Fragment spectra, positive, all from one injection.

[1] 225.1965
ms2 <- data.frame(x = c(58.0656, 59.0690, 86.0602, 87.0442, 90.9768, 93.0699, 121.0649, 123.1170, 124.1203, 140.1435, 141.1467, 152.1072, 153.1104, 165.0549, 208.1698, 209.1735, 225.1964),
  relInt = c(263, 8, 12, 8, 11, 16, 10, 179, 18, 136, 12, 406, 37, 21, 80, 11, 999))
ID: Ion C13H25N2O+, likely [M+H]+ of C13H24N2O; structure open. Confidence 0.91. Retention time: 28 s.
Possible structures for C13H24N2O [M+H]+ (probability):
  C=C(C)C(=O)NC1CC(C)(C)NC(C)(C)C1, p=0.47
  1-(2,2,6,6-tetramethylpiperidin-4-yl)pyrrolidin-2-one, CC1(C)CC(N2CCCC2=O)CC(C)(C)N1, p=0.20
  N-(2,2,6,6-tetramethylpiperidin-4-yl)but-2-enamide, CC=CC(=O)NC1CC(C)(C)NC(C)(C)C1, p=0.06
  CC1(C)CC(NC(=O)C2CC2)CC(C)(C)N1, p=0.04
  not listed, p=0.23
Fragment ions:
  58.0656 = C3H8N+
  93.0699 = C7H9+
  123.1170 = C9H15+
  140.1435 = C9H18N+
  152.1072 = C9H14NO+
  208.1698 = C13H22NO+
  225.1964 = precursor

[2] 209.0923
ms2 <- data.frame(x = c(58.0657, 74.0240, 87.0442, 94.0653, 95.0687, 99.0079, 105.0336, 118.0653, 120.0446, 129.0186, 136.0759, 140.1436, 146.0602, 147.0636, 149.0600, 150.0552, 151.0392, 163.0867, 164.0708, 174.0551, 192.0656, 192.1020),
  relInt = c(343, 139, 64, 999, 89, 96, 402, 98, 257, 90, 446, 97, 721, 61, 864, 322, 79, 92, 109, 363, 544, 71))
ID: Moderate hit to Kynurenine, Nc1ccccc1C(=O)CC(N)C(=O)O; C10H12N2O3 as [M+H]+. The formula is firmer than the structure. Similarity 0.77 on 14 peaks. Retention time: 30 s.
Fragment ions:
  74.0240 = C2H4NO2+
  94.0653 = C6H8N+
  99.0079 = C4H3O3+
  118.0653 = C8H8N+
  120.0446 = C7H6NO+
  136.0759 = C8H10NO+
  146.0602 = C9H8NO+
  150.0552 = C8H8NO2+
  163.0867 = C9H11N2O+
  164.0708 = C9H10NO2+
  174.0551 = C10H8NO2+
  192.0656 = C10H10NO3+

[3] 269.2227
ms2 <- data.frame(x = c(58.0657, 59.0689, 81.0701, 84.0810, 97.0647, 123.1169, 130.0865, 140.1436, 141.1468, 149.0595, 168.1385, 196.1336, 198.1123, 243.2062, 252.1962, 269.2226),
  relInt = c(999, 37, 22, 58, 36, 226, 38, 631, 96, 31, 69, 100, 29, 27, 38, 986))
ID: Ion formula C15H29N2O2+; adduct and structure open. Confidence 0.94. Retention time: 34 s.
Fragment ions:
  58.0657 = C3H8N+
  84.0810 = C5H10N+
  123.1169 = C9H15+
  140.1436 = C9H18N+
  168.1385 = C10H18NO+
  196.1336 = C11H18NO2+
  269.2226 = precursor

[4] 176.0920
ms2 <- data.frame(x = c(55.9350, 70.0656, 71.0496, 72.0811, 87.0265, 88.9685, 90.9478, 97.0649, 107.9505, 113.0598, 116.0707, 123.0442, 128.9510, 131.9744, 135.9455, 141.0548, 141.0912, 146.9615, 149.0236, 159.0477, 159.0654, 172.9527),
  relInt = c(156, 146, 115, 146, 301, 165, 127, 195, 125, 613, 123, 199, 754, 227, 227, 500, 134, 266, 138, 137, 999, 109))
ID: Ion C7H14NO4+, likely [M+NH4]+ of C7H10O4; structure open. Confidence 0.97. Retention time: 35 s.
Fragment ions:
  71.0496 = C4H7O+
  97.0649 = C6H9O+
  113.0598 = C6H9O2+
  123.0442 = C7H7O2+
  141.0548 = C7H9O3+
  159.0654 = C7H11O4+

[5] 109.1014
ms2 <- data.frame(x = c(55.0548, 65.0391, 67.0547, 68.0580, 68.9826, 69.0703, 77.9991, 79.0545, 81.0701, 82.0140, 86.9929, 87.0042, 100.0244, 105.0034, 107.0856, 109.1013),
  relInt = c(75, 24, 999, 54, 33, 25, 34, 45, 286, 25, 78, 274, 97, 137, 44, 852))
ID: Ion formula C8H13+; adduct and structure open. Confidence 1.00. Retention time: 40 s.
Fragment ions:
  55.0548 = C4H7+
  67.0547 = C5H7+
  79.0545 = C6H7+
  81.0701 = C6H9+
  109.1013 = precursor

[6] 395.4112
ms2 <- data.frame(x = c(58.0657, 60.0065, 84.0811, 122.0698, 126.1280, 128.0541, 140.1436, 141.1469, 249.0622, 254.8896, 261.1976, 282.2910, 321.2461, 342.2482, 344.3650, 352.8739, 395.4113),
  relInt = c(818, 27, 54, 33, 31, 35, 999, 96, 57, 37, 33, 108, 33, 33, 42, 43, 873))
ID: Putatively HALS: 61260-55-7 (C24H50N4, [M+H]+): CC1(C)CC(NCCCCCCNC2CC(C)(C)NC(C)(C)C2)CC(C)(C)N1. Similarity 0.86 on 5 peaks. Retention time: 57 s.
Fragment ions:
  58.0657 = C3H8N+
  84.0811 = C5H10N+ tetrahydropyridinium (piperidine type)
  126.1280 = C8H16N+
  140.1436 = C9H18N+ (piece *C1CC(C)(C)NC(C)(C)C1)
  282.2910 = C17H36N3+
  395.4113 = precursor

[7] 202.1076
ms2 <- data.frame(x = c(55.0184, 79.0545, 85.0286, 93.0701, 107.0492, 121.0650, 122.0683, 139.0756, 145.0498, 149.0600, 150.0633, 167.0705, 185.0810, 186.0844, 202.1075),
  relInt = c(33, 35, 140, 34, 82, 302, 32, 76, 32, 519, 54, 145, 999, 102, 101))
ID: Ion formula C9H16NO4+; adduct and structure open. Confidence 1.00. Retention time: 63 s.
Fragment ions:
  85.0286 = C4H5O2+
  107.0492 = C7H7O+
  121.0650 = C8H9O+
  139.0756 = C8H11O2+
  149.0600 = C9H9O2+
  167.0705 = C9H11O3+
  185.0810 = C9H13O4+
  202.1075 = precursor

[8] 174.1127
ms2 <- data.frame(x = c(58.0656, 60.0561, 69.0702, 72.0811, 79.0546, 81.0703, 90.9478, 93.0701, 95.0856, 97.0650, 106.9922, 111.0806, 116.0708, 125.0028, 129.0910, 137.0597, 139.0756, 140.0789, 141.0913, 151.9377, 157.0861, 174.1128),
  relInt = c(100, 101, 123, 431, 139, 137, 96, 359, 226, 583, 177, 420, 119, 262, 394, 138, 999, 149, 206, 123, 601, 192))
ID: Ion formula C8H16NO3+; adduct and structure open. Confidence 1.00. Retention time: 64 s.
Fragment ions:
  69.0702 = C5H9+
  79.0546 = C6H7+
  81.0703 = C6H9+
  93.0701 = C7H9+
  95.0856 = C7H11+
  97.0650 = C6H9O+
  111.0806 = C7H11O+
  129.0910 = C7H13O2+
  139.0756 = C8H11O2+
  157.0861 = C8H13O3+
  174.1128 = precursor

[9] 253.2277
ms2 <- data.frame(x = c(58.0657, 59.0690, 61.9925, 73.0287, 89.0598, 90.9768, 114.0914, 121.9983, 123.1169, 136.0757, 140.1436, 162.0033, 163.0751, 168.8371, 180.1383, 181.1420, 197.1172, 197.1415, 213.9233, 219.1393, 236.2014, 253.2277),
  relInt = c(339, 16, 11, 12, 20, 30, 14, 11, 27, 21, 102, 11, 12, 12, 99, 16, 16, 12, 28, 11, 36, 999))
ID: Ion C15H29N2O+, likely [M+H]+ of C15H28N2O; structure open. Confidence 0.91. Retention time: 105 s.
Fragment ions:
  58.0657 = C3H8N+
  114.0914 = C6H12NO+
  123.1169 = C9H15+
  136.0757 = C8H10NO+
  140.1436 = C9H18N+
  180.1383 = C11H18NO+
  236.2014 = C15H26NO+
  253.2277 = precursor

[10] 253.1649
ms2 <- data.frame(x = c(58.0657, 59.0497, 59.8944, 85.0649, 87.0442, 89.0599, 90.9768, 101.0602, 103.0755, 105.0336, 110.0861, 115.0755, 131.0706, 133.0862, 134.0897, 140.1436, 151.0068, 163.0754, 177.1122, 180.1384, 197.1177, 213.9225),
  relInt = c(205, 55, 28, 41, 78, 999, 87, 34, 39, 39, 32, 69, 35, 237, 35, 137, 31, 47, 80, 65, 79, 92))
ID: Ion C11H25O6+, likely [M+H]+ of C11H24O6; structure open. Confidence 0.91. Retention time: 113 s.
Possible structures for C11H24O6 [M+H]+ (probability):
  OCCCOCCOCCOCCOCCO (in silico), p=0.06
  CC(O)COCCOCCOCCOCCO, p=0.04
  2,5,8,11,14-Pentaoxahexadecan-16-ol, COCCOCCOCCOCCOCCO, p=0.03
  not listed, p=0.87
Fragment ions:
  59.0497 = C3H7O+
  85.0649 = C5H9O+
  87.0442 = C4H7O2+
  89.0599 = C4H9O2+
  115.0755 = C6H11O2+
  133.0862 = C6H13O3+
  177.1122 = C8H17O4+

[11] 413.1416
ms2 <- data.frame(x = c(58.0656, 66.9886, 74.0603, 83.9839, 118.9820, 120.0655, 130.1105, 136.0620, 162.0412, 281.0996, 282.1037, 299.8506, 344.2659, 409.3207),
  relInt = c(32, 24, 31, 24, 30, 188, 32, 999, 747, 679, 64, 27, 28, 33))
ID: Putatively N6-Threonylcarbamoyladenosine (C15H20N6O8, [M+H]+): c1nc2c(NC(=O)NC(C(=O)O)C(C)O)ncnc2n1C1OC(CO)C(O)C1O. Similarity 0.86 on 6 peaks. Retention time: 117 s.
Fragment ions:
  74.0603 = C3H8NO+
  120.0655 = C4H10NO3+ (piece *NC(C(=O)O)C(C)O)
  136.0620 = C5H6N5+ protonated adenine
  162.0412 = C6H4N5O+
  281.0996 = C10H13N6O4+ (piece *n1cnc2c(NC(=O)NC(C(=O)O)C(C)O)ncnc21)

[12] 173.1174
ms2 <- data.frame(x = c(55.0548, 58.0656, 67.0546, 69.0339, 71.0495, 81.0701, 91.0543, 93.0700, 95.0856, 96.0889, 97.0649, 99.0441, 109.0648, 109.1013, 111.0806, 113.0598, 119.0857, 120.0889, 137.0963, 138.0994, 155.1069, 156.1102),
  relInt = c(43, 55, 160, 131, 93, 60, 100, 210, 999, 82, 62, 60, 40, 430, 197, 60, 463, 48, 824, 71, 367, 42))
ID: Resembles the [M+H]+ spectrum of gamma-Decalactone (CCCCCCC1CCC(=O)O1, m/z 171.1380); the precursor differs by +O -CH2. 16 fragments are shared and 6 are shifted. Likely C9H16O3, observed as [M+H]+. The formula is firmer than the structure. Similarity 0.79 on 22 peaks. Retention time: 120 s.
Fragment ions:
  55.0548 = C4H7+
  67.0546 = C5H7+
  69.0339 = C4H5O+
  71.0495 = C4H7O+
  81.0701 = C6H9+
  91.0543 = C7H7+
  93.0700 = C7H9+
  95.0856 = C7H11+
  97.0649 = C6H9O+
  99.0441 = C5H7O2+
  109.0648 = C7H9O+
  109.1013 = C8H13+
  111.0806 = C7H11O+
  113.0598 = C6H9O2+
  119.0857 = C9H11+
  137.0963 = C9H13O+
  155.1069 = C9H15O2+

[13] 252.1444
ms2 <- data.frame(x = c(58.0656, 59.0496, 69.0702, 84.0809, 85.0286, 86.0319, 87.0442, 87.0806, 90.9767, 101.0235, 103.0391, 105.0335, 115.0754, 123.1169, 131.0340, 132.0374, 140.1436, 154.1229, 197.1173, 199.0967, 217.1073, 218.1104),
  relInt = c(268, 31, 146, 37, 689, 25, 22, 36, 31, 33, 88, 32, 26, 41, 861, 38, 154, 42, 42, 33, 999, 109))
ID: Ion formula C10H22NO6+; adduct and structure open. Confidence 1.00. Retention time: 121 s.
Fragment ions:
  69.0702 = C5H9+
  85.0286 = C4H5O2+
  103.0391 = C4H7O3+
  123.1169 = C9H15+
  131.0340 = C5H7O4+
  154.1229 = C9H16NO+
  217.1073 = C10H17O5+

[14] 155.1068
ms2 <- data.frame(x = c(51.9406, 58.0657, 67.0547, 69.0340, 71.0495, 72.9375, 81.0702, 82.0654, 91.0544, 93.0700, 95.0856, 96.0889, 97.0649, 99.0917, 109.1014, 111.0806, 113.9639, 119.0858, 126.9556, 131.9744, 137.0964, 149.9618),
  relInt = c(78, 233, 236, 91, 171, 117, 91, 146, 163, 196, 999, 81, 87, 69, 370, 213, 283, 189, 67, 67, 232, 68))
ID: Ion formula C9H15O2+; adduct and structure open. Confidence 1.00. Possibly an in-source product of scan 12. Retention time: 123 s.
Fragment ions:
  67.0547 = C5H7+
  69.0340 = C4H5O+
  71.0495 = C4H7O+
  81.0702 = C6H9+
  91.0544 = C7H7+
  93.0700 = C7H9+
  95.0856 = C7H11+
  97.0649 = C6H9O+
  109.1014 = C8H13+
  111.0806 = C7H11O+
  119.0858 = C9H11+
  137.0964 = C9H13O+

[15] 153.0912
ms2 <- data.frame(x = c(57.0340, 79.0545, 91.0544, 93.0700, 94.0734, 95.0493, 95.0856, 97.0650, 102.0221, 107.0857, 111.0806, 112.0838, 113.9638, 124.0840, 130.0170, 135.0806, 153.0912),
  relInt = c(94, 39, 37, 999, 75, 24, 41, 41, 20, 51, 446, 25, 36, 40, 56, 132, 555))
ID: Ion formula C9H13O2+; adduct and structure open. Confidence 1.00. Retention time: 124 s.
Fragment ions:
  57.0340 = C3H5O+
  93.0700 = C7H9+
  95.0856 = C7H11+
  97.0650 = C6H9O+
  107.0857 = C8H11+
  111.0806 = C7H11O+
  135.0806 = C9H11O+
  153.0912 = precursor

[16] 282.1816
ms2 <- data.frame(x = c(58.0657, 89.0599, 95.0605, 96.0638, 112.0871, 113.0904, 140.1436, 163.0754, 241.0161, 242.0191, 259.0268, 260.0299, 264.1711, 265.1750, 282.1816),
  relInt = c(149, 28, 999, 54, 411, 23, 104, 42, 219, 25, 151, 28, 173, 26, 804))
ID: Ion C14H24N3O3+, likely [M+H]+ of C14H23N3O3; structure open. Class: Fatty Acyls. Confidence 0.96. Retention time: 128 s.
Possible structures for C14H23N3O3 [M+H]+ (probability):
  O=C(O)CCCCCCCC(=O)NCCc1cnc[nH]1 (in silico), p=0.16
  not listed, p=0.84
Fragment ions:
  58.0657 = C3H8N+
  95.0605 = C5H7N2+
  112.0871 = C5H10N3+
  140.1436 = C9H18N+
  163.0754 = C10H11O2+
  264.1711 = C14H22N3O2+
  282.1816 = precursor

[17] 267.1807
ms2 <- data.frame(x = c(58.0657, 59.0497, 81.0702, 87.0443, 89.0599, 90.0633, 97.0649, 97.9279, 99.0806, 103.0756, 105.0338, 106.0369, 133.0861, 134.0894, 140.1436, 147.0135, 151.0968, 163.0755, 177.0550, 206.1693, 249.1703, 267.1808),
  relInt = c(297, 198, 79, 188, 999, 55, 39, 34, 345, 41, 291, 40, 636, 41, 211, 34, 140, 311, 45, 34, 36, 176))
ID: Ion C12H27O6+, likely [M+H]+ of C12H26O6; structure open. Confidence 0.93. Retention time: 132 s.
Possible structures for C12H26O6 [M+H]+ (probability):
  2,5,8,11,14,17-Hexaoxaoctadecane, COCCOCCOCCOCCOCCOC, p=0.09
  OCCCOCCCOCCOCCOCCO (in silico), p=0.03
  not listed, p=0.88
Fragment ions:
  59.0497 = C3H7O+
  81.0702 = C6H9+
  87.0443 = C4H7O2+
  89.0599 = C4H9O2+
  99.0806 = C6H11O+
  103.0756 = C5H11O2+
  105.0338 = C7H5O+
  133.0861 = C6H13O3+
  151.0968 = C6H15O4+
  267.1808 = precursor

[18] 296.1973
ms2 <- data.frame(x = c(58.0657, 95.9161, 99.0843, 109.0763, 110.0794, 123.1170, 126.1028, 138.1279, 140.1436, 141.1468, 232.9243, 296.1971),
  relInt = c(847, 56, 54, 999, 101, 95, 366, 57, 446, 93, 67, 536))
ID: Ion formula probably C15H26N3O3+. Confidence 0.51. Retention time: 132 s.
Fragment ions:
  58.0657 = C3H8N+
  109.0763 = C6H9N2+
  123.1170 = C9H15+
  126.1028 = C6H12N3+
  138.1279 = C9H16N+
  140.1436 = C9H18N+
  296.1971 = precursor

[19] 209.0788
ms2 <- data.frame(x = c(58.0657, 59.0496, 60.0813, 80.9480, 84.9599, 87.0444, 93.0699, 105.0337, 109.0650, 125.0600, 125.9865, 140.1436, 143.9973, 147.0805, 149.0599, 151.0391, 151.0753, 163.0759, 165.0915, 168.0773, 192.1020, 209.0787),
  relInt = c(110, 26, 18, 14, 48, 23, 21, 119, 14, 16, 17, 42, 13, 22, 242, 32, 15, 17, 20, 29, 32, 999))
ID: Ion formula C9H14NaO4+; adduct and structure open. Another ion of the same compound would help confirm this. Confidence 0.97. Retention time: 136 s.
Fragment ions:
  59.0496 = C3H7O+
  87.0444 = C4H7O2+
  93.0699 = C7H9+
  105.0337 = C7H5O+
  109.0650 = C7H9O+
  125.0600 = C7H9O2+
  149.0599 = C9H9O2+
  151.0753 = C9H11O2+
  209.0787 = precursor

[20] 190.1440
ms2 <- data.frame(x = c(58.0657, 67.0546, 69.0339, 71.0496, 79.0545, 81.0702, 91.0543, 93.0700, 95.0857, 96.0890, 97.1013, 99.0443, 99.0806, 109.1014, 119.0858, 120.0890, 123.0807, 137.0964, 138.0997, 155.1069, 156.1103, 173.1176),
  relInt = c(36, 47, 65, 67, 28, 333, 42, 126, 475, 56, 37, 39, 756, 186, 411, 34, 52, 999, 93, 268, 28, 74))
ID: Ion formula C9H20NO3+; adduct and structure open. Confidence 1.00. Retention time: 137 s.
Fragment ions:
  67.0546 = C5H7+
  69.0339 = C4H5O+
  71.0496 = C4H7O+
  81.0702 = C6H9+
  91.0543 = C7H7+
  93.0700 = C7H9+
  95.0857 = C7H11+
  99.0806 = C6H11O+
  109.1014 = C8H13+
  119.0858 = C9H11+
  123.0807 = C8H11O+
  137.0964 = C9H13O+
  155.1069 = C9H15O2+
  173.1176 = C9H17O3+

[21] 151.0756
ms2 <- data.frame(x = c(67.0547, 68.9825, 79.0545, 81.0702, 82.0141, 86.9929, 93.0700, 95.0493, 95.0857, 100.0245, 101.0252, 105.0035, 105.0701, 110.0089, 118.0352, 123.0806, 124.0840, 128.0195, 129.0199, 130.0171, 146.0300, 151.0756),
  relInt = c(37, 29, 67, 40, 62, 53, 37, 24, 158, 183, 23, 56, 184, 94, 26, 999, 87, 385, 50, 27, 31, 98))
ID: Ion formula C9H11O2+; adduct and structure open. Confidence 0.96. Retention time: 138 s.
Fragment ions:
  79.0545 = C6H7+
  95.0857 = C7H11+
  105.0701 = C8H9+
  123.0806 = C8H11O+
  151.0756 = precursor

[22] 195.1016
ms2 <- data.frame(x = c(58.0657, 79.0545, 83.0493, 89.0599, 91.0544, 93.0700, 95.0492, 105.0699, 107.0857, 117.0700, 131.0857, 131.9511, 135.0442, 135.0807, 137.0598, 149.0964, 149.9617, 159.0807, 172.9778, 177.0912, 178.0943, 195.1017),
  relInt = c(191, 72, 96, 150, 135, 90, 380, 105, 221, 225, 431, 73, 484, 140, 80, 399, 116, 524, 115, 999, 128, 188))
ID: Ion formula C11H15O3+; adduct and structure open. Confidence 1.00. Retention time: 142 s.
Fragment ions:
  79.0545 = C6H7+
  83.0493 = C5H7O+
  91.0544 = C7H7+
  93.0700 = C7H9+
  95.0492 = C6H7O+
  105.0699 = C8H9+
  107.0857 = C8H11+
  117.0700 = C9H9+
  131.0857 = C10H11+
  135.0442 = C8H7O2+
  135.0807 = C9H11O+
  137.0598 = C8H9O2+
  149.0964 = C10H13O+
  159.0807 = C11H11O+
  177.0912 = C11H13O2+
  195.1017 = precursor

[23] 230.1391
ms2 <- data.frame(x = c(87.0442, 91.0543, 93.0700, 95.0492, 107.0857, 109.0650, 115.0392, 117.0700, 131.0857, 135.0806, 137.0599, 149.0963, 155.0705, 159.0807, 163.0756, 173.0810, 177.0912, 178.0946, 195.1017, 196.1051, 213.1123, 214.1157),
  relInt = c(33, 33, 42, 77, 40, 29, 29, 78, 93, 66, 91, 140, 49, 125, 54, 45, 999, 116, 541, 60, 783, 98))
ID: Level 3: related to the [M+NH4]+ ion of Isolactarorufin, CC1(C)CC2C(C1)C(C)(O)C13CC1(COC3=O)C2O, with -C4H6 (-54.0470 Da). (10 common, 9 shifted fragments) Likely C11H16O4, observed as [M+NH4]+. Treat the relationship as a lead only. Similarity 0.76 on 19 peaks. Retention time: 142 s.
Fragment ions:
  91.0543 = C7H7+
  93.0700 = C7H9+
  95.0492 = C6H7O+
  107.0857 = C8H11+
  109.0650 = C7H9O+
  117.0700 = C9H9+
  131.0857 = C10H11+
  135.0806 = C9H11O+
  149.0963 = C10H13O+
  159.0807 = C11H11O+
  177.0912 = C11H13O2+
  195.1017 = C11H15O3+
  213.1123 = C11H17O4+

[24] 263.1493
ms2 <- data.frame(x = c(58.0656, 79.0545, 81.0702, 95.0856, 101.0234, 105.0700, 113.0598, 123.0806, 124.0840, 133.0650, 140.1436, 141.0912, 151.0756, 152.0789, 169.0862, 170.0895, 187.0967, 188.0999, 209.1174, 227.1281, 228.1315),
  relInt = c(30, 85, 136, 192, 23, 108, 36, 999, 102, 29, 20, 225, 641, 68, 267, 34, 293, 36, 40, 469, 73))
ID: Ion C12H23O6+, likely [M+H]+ of C12H22O6; structure open. Confidence 0.98. Retention time: 144 s.
Fragment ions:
  79.0545 = C6H7+
  81.0702 = C6H9+
  95.0856 = C7H11+
  105.0700 = C8H9+
  123.0806 = C8H11O+
  141.0912 = C8H13O2+
  151.0756 = C9H11O2+
  169.0862 = C9H13O3+
  187.0967 = C9H15O4+
  227.1281 = C12H19O4+

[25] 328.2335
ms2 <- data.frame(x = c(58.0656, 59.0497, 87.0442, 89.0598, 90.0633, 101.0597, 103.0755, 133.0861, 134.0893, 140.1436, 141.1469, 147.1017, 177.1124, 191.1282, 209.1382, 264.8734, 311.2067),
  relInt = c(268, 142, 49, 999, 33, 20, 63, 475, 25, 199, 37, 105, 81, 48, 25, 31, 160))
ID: Ion formula C14H34NO7+; adduct and structure open. Confidence 1.00. Retention time: 144 s.
Fragment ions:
  59.0497 = C3H7O+
  87.0442 = C4H7O2+
  89.0598 = C4H9O2+
  103.0755 = C5H11O2+
  133.0861 = C6H13O3+
  147.1017 = C7H15O3+
  177.1124 = C8H17O4+
  311.2067 = C14H31O7+

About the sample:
Organism: Mus musculus
Acquired on: Q Exactive
Preparation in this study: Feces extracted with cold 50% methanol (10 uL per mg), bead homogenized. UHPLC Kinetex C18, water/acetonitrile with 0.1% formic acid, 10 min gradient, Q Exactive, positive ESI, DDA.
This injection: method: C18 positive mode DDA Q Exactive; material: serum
Title: Maternal Infant Mouse Antibiotics
